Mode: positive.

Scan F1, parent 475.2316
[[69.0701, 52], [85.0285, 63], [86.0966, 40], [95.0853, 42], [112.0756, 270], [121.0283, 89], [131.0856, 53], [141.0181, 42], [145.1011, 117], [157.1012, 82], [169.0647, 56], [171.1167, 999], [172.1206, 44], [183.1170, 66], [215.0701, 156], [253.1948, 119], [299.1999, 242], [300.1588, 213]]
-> C26H35O8+; most likely C26H34O8 as [M+H]+. No structure assigned. Observed at 4.4 min.
Peak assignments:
- 69.0701 C5H9+
- 85.0285 C4H5O2+
- 95.0853 C7H11+
- 121.0283 C7H5O2+
- 131.0856 C10H11+
- 141.0181 C6H5O4+
- 145.1011 C11H13+
- 157.1012 C12H13+
- 169.0647 C12H9O+
- 171.1167 C13H15+
- 183.1170 C14H15+
- 215.0701 C13H11O3+
- 253.1948 C19H25+
- 299.1999 C20H27O2+

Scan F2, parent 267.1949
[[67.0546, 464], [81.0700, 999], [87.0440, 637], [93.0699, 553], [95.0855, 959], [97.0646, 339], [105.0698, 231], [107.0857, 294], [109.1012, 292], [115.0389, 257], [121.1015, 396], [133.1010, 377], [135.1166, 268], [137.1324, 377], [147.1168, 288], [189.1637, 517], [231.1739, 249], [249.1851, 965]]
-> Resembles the [M+H-H2O]+ spectrum of FA 17:2;O (m/z 265.2162); the precursor differs by +O -CH2. Ion formula C16H27O3+. The scaffold is a hypothesis. Observed at 4.9 min.
Peak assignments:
- 67.0546 C5H7+
- 81.0700 C6H9+
- 87.0440 C4H7O2+
- 93.0699 C7H9+
- 95.0855 C7H11+
- 97.0646 C6H9O+
- 105.0698 C8H9+
- 107.0857 C8H11+
- 109.1012 C8H13+
- 121.1015 C9H13+
- 133.1010 C10H13+
- 135.1166 C10H15+
- 137.1324 C10H17+
- 147.1168 C11H15+
- 231.1739 C16H23O+ (loss of 2 H2O)

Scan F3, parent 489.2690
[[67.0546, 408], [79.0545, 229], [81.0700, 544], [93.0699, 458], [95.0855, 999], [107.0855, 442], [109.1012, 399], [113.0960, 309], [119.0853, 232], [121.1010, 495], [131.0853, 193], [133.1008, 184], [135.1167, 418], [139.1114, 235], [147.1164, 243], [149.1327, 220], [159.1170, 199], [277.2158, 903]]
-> The ion is C24H41O10+. Observed at 4.7 min.
Peak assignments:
- 67.0546 C5H7+
- 79.0545 C6H7+
- 81.0700 C6H9+
- 93.0699 C7H9+
- 95.0855 C7H11+
- 107.0855 C8H11+
- 109.1012 C8H13+
- 113.0960 C7H13O+
- 119.0853 C9H11+
- 121.1010 C9H13+
- 131.0853 C10H11+
- 133.1008 C10H13+
- 135.1167 C10H15+
- 139.1114 C9H15O+
- 147.1164 C11H15+
- 149.1327 C11H17+
- 159.1170 C12H15+
- 277.2158 C18H29O2+

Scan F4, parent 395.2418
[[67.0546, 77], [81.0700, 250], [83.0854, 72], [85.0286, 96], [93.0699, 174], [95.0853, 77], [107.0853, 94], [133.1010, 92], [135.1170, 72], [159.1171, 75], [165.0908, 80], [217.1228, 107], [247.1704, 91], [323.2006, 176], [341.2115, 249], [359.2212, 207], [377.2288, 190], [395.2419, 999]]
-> Ion formula probably C22H35O6+. Observed at 4.7 min.
Peak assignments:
- 67.0546 C5H7+
- 81.0700 C6H9+
- 83.0854 C6H11+
- 85.0286 C4H5O2+
- 93.0699 C7H9+
- 95.0853 C7H11+
- 107.0853 C8H11+
- 133.1010 C10H13+
- 135.1170 C10H15+
- 159.1171 C12H15+
- 165.0908 C10H13O2+
- 217.1228 C14H17O2+
- 323.2006 C22H27O2+ (loss of H8O4)
- 341.2115 C22H29O3+ (loss of 3 H2O)
- 359.2212 C22H31O4+ (loss of 2 H2O)
- 395.2419 C22H35O6+ (precursor)

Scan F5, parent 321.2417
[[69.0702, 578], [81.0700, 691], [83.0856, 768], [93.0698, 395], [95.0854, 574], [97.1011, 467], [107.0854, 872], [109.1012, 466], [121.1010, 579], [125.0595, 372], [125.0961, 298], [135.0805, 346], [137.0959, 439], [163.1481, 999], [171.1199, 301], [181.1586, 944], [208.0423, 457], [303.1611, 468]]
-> The ion is C20H33O3+. Observed at 4.6 min.
Peak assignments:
- 69.0702 C5H9+
- 81.0700 C6H9+
- 83.0856 C6H11+
- 93.0698 C7H9+
- 95.0854 C7H11+
- 97.1011 C7H13+
- 107.0854 C8H11+
- 109.1012 C8H13+
- 121.1010 C9H13+
- 125.0595 C7H9O2+
- 125.0961 C8H13O+
- 135.0805 C9H11O+
- 137.0959 C9H13O+
- 163.1481 C12H19+
- 181.1586 C12H21O+

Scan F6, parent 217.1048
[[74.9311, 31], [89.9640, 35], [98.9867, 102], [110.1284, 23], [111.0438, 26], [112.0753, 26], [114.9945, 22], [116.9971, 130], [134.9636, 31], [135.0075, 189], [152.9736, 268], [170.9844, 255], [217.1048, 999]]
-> No confident match or formula. Observed at 5.1 min.

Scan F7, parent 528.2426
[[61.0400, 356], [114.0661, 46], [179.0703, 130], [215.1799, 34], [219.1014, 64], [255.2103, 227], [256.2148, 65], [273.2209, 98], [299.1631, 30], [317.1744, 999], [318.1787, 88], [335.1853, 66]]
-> C25H38NO11+; most likely C25H34O11 as [M+NH4]+. No structure assigned. Observed at 4.5 min.
Peak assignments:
- 179.0703 C10H11O3+
- 219.1014 C13H15O3+
- 255.2103 C19H27+
- 273.2209 C19H29O+
- 317.1744 C19H25O4+
- 335.1853 C19H27O5+

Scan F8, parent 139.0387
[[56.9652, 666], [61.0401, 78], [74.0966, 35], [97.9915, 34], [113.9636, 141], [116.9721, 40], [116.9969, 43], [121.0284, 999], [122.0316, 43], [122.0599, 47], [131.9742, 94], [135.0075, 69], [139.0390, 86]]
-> The ion is C7H7O3+. May be an in-source fragment. Observed at 5.1 min.
Peak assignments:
- 121.0284 C7H5O2+ (loss of H2O)
- 139.0390 C7H7O3+ (precursor)

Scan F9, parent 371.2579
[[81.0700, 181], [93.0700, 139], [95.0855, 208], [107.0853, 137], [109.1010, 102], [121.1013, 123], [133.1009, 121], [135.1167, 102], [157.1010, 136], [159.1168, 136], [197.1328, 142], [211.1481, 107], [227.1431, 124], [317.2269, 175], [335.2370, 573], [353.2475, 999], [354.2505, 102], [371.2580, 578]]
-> The ion is C24H35O3+. Observed at 4.6 min.
Peak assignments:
- 81.0700 C6H9+
- 93.0700 C7H9+
- 95.0855 C7H11+
- 107.0853 C8H11+
- 109.1010 C8H13+
- 121.1013 C9H13+
- 133.1009 C10H13+
- 135.1167 C10H15+
- 157.1010 C12H13+
- 159.1168 C12H15+
- 197.1328 C15H17+
- 211.1481 C16H19+
- 227.1431 C16H19O+
- 317.2269 C24H29+ (loss of 3 H2O)
- 335.2370 C24H31O+ (loss of 2 H2O)
- 353.2475 C24H33O2+ (loss of H2O)
- 371.2580 C24H35O3+ (precursor)

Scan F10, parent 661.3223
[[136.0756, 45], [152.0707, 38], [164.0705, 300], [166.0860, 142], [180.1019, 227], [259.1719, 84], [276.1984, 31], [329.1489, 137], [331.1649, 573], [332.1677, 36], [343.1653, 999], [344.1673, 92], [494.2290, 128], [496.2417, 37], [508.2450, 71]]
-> The ion is C36H45N4O8+. Observed at 4.8 min.
Peak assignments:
- 136.0756 C8H10NO+
- 164.0705 C9H10NO2+
- 166.0860 C9H12NO2+
- 180.1019 C10H14NO2+
- 329.1489 C18H21N2O4+
- 331.1649 C18H23N2O4+
- 343.1653 C19H23N2O4+
- 494.2290 C27H32N3O6+
- 508.2450 C28H34N3O6+

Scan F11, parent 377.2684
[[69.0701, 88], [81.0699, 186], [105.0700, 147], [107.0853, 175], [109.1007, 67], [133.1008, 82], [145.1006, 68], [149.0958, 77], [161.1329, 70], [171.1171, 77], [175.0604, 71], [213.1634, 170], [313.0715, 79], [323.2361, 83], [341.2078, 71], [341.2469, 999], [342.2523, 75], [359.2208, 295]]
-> The ion is C23H37O4+. Class: Steroids and steroid derivatives. Observed at 4.6 min.
Candidates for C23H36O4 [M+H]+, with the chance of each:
- CC12CCC(O)CC1CCC1C2CCC2(C)C(C3COC(=O)C3)CCC12O: 9%
- CC(CC(=O)O)C1CCC2C3C=CC4CC(O)CCC4(C)C3CC(O)C12C: 4%
- CC(CCC(=O)O)C1CCC2C3CCC4CC(O)CCC4(C)C3CC3OC312: 3%
- other: 84%
Peak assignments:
- 69.0701 C5H9+
- 81.0699 C6H9+
- 105.0700 C8H9+
- 107.0853 C8H11+
- 109.1007 C8H13+
- 133.1008 C10H13+
- 145.1006 C11H13+
- 149.0958 C10H13O+
- 161.1329 C12H17+
- 171.1171 C13H15+
- 213.1634 C16H21+
- 323.2361 C23H31O+ (loss of 3 H2O)
- 341.2469 C23H33O2+ (loss of 2 H2O)

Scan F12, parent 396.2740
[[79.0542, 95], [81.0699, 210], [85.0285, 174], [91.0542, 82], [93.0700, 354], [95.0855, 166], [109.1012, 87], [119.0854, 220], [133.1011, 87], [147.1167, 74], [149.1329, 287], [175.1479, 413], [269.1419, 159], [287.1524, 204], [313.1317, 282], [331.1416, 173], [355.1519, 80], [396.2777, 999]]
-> Level 3: CAR 15:3;O | C22H37NO5 | [M+H]+. The places of the oxygens and of any double bond are not determined. Observed at 5.0 min.
Peak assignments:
- 79.0542 C6H7+
- 81.0699 C6H9+
- 85.0285 C4H5O2+
- 91.0542 C7H7+
- 93.0700 C7H9+
- 95.0855 C7H11+
- 109.1012 C8H13+
- 119.0854 C9H11+
- 133.1011 C10H13+
- 147.1167 C11H15+
- 149.1329 C11H17+
- 175.1479 C13H19+
- 396.2777 C22H38NO5+ (precursor)

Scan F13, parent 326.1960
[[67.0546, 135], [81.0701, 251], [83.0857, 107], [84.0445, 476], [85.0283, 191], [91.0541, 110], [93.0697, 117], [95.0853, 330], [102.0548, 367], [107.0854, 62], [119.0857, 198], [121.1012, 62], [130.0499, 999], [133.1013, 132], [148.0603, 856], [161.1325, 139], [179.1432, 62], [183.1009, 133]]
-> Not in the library, but it fragments like FA 11:1 amide of glutamic acid offset by +12.0000 = +C. Likely C17H27NO5, observed as [M+H]+. Treat the relationship as a lead only. Observed at 5.0 min.
Peak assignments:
- 67.0546 C5H7+
- 81.0701 C6H9+
- 83.0857 C6H11+
- 84.0445 C4H6NO+
- 85.0283 C4H5O2+
- 93.0697 C7H9+
- 95.0853 C7H11+
- 102.0548 C4H8NO2+
- 107.0854 C8H11+
- 119.0857 C9H11+
- 121.1012 C9H13+
- 130.0499 C5H8NO3+
- 133.1013 C10H13+
- 148.0603 C5H10NO4+
- 161.1325 C12H17+
- 179.1432 C12H19O+

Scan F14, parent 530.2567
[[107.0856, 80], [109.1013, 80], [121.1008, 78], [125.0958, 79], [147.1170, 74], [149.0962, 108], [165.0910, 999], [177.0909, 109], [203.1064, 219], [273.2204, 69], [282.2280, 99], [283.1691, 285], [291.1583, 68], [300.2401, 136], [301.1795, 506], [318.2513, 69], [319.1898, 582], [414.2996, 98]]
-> C25H40NO11+; most likely C25H36O11 as [M+NH4]+. No structure assigned. Observed at 4.3 min.
Peak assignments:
- 107.0856 C8H11+
- 109.1013 C8H13+
- 121.1008 C9H13+
- 125.0958 C8H13O+
- 147.1170 C11H15+
- 149.0962 C10H13O+
- 165.0910 C10H13O2+
- 177.0909 C11H13O2+
- 203.1064 C13H15O2+
- 273.2204 C19H29O+
- 283.1691 C19H23O2+
- 291.1583 C17H23O4+
- 301.1795 C19H25O3+
- 319.1898 C19H27O4+

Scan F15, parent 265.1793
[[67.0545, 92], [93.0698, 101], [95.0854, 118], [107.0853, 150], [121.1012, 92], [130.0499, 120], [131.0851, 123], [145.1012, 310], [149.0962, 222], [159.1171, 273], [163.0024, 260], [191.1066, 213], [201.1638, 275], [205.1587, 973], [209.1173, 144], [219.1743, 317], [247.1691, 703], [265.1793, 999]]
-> The ion is C16H25O3+. Observed at 4.4 min.
Peak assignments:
- 67.0545 C5H7+
- 93.0698 C7H9+
- 95.0854 C7H11+
- 107.0853 C8H11+
- 121.1012 C9H13+
- 131.0851 C10H11+
- 145.1012 C11H13+
- 149.0962 C10H13O+
- 159.1171 C12H15+
- 191.1066 C12H15O2+ (loss of C4H10O)
- 201.1638 C15H21+ (loss of CH2O2 + H2O)
- 205.1587 C14H21O+ (loss of C2H4O2)
- 209.1173 C12H17O3+ (loss of C4H8)
- 219.1743 C15H23O+ (loss of CH2O2)
- 247.1691 C16H23O2+ (loss of H2O)
- 265.1793 C16H25O3+ (precursor)

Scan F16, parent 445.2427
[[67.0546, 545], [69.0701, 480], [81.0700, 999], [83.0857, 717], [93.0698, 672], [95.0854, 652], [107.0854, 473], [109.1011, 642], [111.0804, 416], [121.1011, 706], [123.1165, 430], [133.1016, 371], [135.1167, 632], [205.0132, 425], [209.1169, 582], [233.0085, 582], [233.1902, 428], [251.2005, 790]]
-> The ion is C22H37O9+. Observed at 4.4 min.
Peak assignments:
- 67.0546 C5H7+
- 69.0701 C5H9+
- 81.0700 C6H9+
- 83.0857 C6H11+
- 93.0698 C7H9+
- 95.0854 C7H11+
- 107.0854 C8H11+
- 109.1011 C8H13+
- 111.0804 C7H11O+
- 121.1011 C9H13+
- 123.1165 C9H15+
- 133.1016 C10H13+
- 135.1167 C10H15+
- 209.1169 C12H17O3+
- 233.1902 C16H25O+
- 251.2005 C16H27O2+

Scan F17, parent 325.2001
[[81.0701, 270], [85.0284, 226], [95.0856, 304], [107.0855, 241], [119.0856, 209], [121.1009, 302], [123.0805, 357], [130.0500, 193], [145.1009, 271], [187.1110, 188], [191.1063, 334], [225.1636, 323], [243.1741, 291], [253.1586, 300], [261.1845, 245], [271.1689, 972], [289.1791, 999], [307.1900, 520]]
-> The ion is C18H29O5+. Observed at 4.6 min.
Peak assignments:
- 81.0701 C6H9+
- 85.0284 C4H5O2+
- 95.0856 C7H11+
- 107.0855 C8H11+
- 119.0856 C9H11+
- 121.1009 C9H13+
- 123.0805 C8H11O+
- 145.1009 C11H13+
- 191.1063 C12H15O2+
- 225.1636 C17H21+
- 243.1741 C17H23O+ (loss of CH6O4)
- 253.1586 C18H21O+ (loss of H8O4)
- 261.1845 C17H25O2+ (loss of CH2O2 + H2O)
- 271.1689 C18H23O2+ (loss of 3 H2O)
- 289.1791 C18H25O3+ (loss of 2 H2O)
- 307.1900 C18H27O4+ (loss of H2O)

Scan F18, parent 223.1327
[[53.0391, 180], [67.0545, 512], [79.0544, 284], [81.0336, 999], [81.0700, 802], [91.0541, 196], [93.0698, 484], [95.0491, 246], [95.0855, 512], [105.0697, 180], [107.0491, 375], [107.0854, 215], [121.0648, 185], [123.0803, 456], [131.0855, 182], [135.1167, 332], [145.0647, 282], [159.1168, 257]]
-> The ion is C13H19O3+. Observed at 4.6 min.
Peak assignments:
- 53.0391 C4H5+
- 67.0545 C5H7+
- 79.0544 C6H7+
- 81.0336 C5H5O+
- 81.0700 C6H9+
- 91.0541 C7H7+
- 93.0698 C7H9+
- 95.0491 C6H7O+
- 95.0855 C7H11+
- 105.0697 C8H9+
- 107.0491 C7H7O+
- 107.0854 C8H11+
- 121.0648 C8H9O+
- 123.0803 C8H11O+
- 131.0855 C10H11+ (loss of C3H8O3)
- 135.1167 C10H15+ (loss of C3H4O3)
- 145.0647 C10H9O+ (loss of C3H10O2)
- 159.1168 C12H15+ (loss of CH2O2 + H2O)

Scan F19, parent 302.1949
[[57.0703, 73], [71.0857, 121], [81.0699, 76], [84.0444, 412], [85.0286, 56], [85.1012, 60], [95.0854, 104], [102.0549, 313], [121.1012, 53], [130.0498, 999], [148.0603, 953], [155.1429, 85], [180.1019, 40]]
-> Level 2: Glu-C10:0 | C15H27NO5 | [M+H]+ | CCCCCCCCCC(=O)NC(CCC(=O)O)C(=O)O. Observed at 4.8 min.
Peak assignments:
- 57.0703 C4H9+ (piece *CCCC)
- 71.0857 C5H11+ (piece *CCCCC)
- 81.0699 C6H9+
- 84.0444 C4H6NO+
- 85.1012 C6H13+ (piece *CCCCCC)
- 95.0854 C7H11+
- 102.0549 C4H8NO2+
- 130.0498 C5H8NO3+
- 148.0603 C5H10NO4+ (piece *NC(CCC(=O)O)C(=O)O)
- 155.1429 C10H19O+ (piece *C(=O)CCCCCCCCC)

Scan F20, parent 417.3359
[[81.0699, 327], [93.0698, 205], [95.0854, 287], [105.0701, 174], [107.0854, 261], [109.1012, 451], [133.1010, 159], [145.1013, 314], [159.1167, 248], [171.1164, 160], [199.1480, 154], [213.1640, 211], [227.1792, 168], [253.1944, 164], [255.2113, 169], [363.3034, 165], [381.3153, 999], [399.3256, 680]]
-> The ion is C27H45O3+. Class: Steroids and steroid derivatives. Observed at 4.7 min.
Peak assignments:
- 81.0699 C6H9+
- 93.0698 C7H9+
- 95.0854 C7H11+
- 105.0701 C8H9+
- 107.0854 C8H11+
- 109.1012 C8H13+
- 133.1010 C10H13+
- 145.1013 C11H13+
- 159.1167 C12H15+
- 171.1164 C13H15+
- 199.1480 C15H19+
- 213.1640 C16H21+
- 227.1792 C17H23+
- 255.2113 C19H27+
- 363.3034 C27H39+ (loss of 3 H2O)
- 381.3153 C27H41O+ (loss of 2 H2O)
- 399.3256 C27H43O2+ (loss of H2O)

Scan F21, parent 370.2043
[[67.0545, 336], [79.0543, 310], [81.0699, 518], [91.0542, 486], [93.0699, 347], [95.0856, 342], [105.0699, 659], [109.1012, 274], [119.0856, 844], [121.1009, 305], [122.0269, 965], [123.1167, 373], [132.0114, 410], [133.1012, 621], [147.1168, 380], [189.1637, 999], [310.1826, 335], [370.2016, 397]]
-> C19H32NO4S+; most likely C19H31NO4S as [M+H]+. No structure assigned. Observed at 4.9 min.
Candidates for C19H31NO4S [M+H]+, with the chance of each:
- CCCCCCCC=CC=CC=CC(CC(=O)O)SCC(N)C(=O)O (in silico): 14%
- other: 86%
Peak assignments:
- 67.0545 C5H7+
- 79.0543 C6H7+
- 81.0699 C6H9+
- 91.0542 C7H7+
- 93.0699 C7H9+
- 95.0856 C7H11+
- 105.0699 C8H9+
- 109.1012 C8H13+
- 119.0856 C9H11+
- 121.1009 C9H13+
- 122.0269 C3H8NO2S+
- 123.1167 C9H15+
- 132.0114 C4H6NO2S+
- 133.1012 C10H13+
- 147.1168 C11H15+
- 189.1637 C14H21+
- 310.1826 C17H28NO2S+ (loss of C2H4O2)
- 370.2016 C19H32NO4S+ (precursor)

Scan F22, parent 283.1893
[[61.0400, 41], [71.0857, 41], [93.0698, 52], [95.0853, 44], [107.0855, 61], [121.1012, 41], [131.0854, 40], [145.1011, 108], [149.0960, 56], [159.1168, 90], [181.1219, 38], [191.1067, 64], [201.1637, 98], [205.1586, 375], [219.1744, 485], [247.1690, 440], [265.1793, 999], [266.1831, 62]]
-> C16H27O4+; most likely C16H26O4 as [M+H]+. No structure assigned. Observed at 4.4 min.
Peak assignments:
- 71.0857 C5H11+
- 93.0698 C7H9+
- 95.0853 C7H11+
- 107.0855 C8H11+
- 121.1012 C9H13+
- 145.1011 C11H13+
- 149.0960 C10H13O+
- 201.1637 C15H21+ (loss of CH6O4)
- 205.1586 C14H21O+ (loss of C2H6O3)
- 219.1744 C15H23O+ (loss of CH2O2 + H2O)
- 247.1690 C16H23O2+ (loss of 2 H2O)
- 265.1793 C16H25O3+ (loss of H2O)

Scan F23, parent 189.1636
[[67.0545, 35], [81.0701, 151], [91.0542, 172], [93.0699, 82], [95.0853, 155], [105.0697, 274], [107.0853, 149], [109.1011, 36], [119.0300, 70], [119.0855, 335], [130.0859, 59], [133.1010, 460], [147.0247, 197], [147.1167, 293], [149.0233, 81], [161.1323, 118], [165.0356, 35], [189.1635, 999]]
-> The ion is C14H21+. May be an in-source fragment. Observed at 4.4 min.
Peak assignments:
- 67.0545 C5H7+
- 81.0701 C6H9+
- 91.0542 C7H7+ (loss of C7H14)
- 93.0699 C7H9+ (loss of C7H12)
- 95.0853 C7H11+ (loss of C7H10)
- 105.0697 C8H9+ (loss of C6H12)
- 107.0853 C8H11+ (loss of C6H10)
- 109.1011 C8H13+ (loss of C6H8)
- 119.0855 C9H11+ (loss of C5H10)
- 133.1010 C10H13+ (loss of C4H8)
- 147.1167 C11H15+ (loss of C3H6)
- 161.1323 C12H17+ (loss of C2H4)
- 189.1635 C14H21+ (precursor)

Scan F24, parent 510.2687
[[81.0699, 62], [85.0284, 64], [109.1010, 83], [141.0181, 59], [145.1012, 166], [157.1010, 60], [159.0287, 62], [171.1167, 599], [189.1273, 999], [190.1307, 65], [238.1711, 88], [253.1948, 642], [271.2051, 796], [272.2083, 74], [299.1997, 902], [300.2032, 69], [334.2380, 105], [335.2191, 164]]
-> C26H40NO9+; most likely C26H36O9 as [M+NH4]+. No structure assigned. Class: Prenol lipids. Observed at 4.4 min.
Peak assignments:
- 81.0699 C6H9+
- 85.0284 C4H5O2+
- 109.1010 C8H13+
- 141.0181 C6H5O4+
- 145.1012 C11H13+
- 157.1010 C12H13+
- 159.0287 C6H7O5+
- 171.1167 C13H15+
- 189.1273 C13H17O+
- 253.1948 C19H25+
- 271.2051 C19H27O+
- 299.1997 C20H27O2+
- 334.2380 C20H32NO3+

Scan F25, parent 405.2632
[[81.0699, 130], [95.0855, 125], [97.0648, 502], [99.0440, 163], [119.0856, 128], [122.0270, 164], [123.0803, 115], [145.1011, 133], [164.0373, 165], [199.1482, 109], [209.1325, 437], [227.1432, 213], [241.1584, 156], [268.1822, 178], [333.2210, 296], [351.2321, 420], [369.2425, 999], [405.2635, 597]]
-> The ion is C24H37O5+. Observed at 4.5 min.
Peak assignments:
- 81.0699 C6H9+
- 95.0855 C7H11+
- 97.0648 C6H9O+
- 99.0440 C5H7O2+
- 119.0856 C9H11+
- 123.0803 C8H11O+
- 145.1011 C11H13+
- 199.1482 C15H19+
- 209.1325 C16H17+
- 227.1432 C16H19O+
- 241.1584 C17H21O+
- 268.1822 C19H24O+•
- 333.2210 C24H29O+ (loss of H8O4)
- 351.2321 C24H31O2+ (loss of 3 H2O)
- 369.2425 C24H33O3+ (loss of 2 H2O)
- 405.2635 C24H37O5+ (precursor)

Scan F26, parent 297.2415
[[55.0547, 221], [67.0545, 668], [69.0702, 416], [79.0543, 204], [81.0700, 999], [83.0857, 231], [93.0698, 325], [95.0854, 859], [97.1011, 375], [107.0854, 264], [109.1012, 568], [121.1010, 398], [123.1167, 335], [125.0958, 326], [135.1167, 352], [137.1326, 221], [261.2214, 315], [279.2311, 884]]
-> The ion is C18H33O3+. Observed at 4.9 min.
Peak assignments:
- 55.0547 C4H7+
- 67.0545 C5H7+
- 69.0702 C5H9+
- 79.0543 C6H7+
- 81.0700 C6H9+
- 83.0857 C6H11+
- 93.0698 C7H9+
- 95.0854 C7H11+
- 97.1011 C7H13+
- 107.0854 C8H11+
- 109.1012 C8H13+
- 121.1010 C9H13+
- 123.1167 C9H15+
- 125.0958 C8H13O+
- 135.1167 C10H15+
- 137.1326 C10H17+
- 261.2214 C18H29O+ (loss of 2 H2O)
- 279.2311 C18H31O2+ (loss of H2O)

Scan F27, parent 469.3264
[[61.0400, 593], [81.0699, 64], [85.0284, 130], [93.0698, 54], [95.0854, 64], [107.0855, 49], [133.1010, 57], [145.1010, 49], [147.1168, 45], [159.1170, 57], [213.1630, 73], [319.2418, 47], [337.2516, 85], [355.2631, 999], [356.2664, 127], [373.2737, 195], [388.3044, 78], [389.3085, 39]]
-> C25H45N2O6+; most likely C25H41NO6 as [M+NH4]+. No structure assigned. Observed at 4.3 min.
Candidates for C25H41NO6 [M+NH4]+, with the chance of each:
- CC(CCC(=O)O)C1CCC2C3C(O)CC4CC(OC(N)=O)CCC4(C)C3CC(O)C12C (in silico): 22%
- other: 78%
Peak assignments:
- 81.0699 C6H9+
- 85.0284 C4H5O2+
- 93.0698 C7H9+
- 95.0854 C7H11+
- 107.0855 C8H11+
- 133.1010 C10H13+
- 145.1010 C11H13+
- 147.1168 C11H15+
- 159.1170 C12H15+
- 213.1630 C16H21+
- 319.2418 C24H31+
- 337.2516 C24H33O+
- 355.2631 C24H35O2+
- 373.2737 C24H37O3+ (loss of CH8N2O3)
- 388.3044 C21H42NO5+ (loss of C4H3NO)

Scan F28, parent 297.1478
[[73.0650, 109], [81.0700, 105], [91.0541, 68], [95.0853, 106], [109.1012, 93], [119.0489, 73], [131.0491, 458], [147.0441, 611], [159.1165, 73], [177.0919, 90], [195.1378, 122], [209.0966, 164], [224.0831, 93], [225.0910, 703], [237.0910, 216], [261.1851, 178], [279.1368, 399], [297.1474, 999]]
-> Ion formula probably C19H21O3+. Observed at 4.7 min.
Peak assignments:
- 73.0650 C4H9O+
- 81.0700 C6H9+
- 91.0541 C7H7+
- 95.0853 C7H11+
- 109.1012 C8H13+
- 119.0489 C8H7O+
- 131.0491 C9H7O+
- 147.0441 C9H7O2+
- 159.1165 C12H15+
- 177.0919 C11H13O2+
- 209.0966 C15H13O+ (loss of C4H8O2)
- 224.0831 C15H12O2+•
- 225.0910 C15H13O2+ (loss of C4H8O)
- 237.0910 C16H13O2+ (loss of C3H8O)
- 279.1368 C19H19O2+ (loss of H2O)
- 297.1474 C19H21O3+ (precursor)

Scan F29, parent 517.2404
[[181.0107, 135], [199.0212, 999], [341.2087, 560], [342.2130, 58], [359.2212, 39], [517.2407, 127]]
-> C26H38NaO9+; most likely C26H38O9 as [M+Na]+. No structure assigned. Observed at 4.8 min.
Peak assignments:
- 181.0107 C6H6NaO5+
- 199.0212 C6H8NaO6+
- 341.2087 C20H30NaO3+
- 517.2407 C26H38NaO9+ (precursor)

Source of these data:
Organism: Homo sapiens
Instrument: Q Exactive
Method: C18 RP-UHPLC, positive mode, Q Exactive
Material: urine
Dataset: IIN - Seed Urine Data
Keywords: Urine, Diabetes, Human
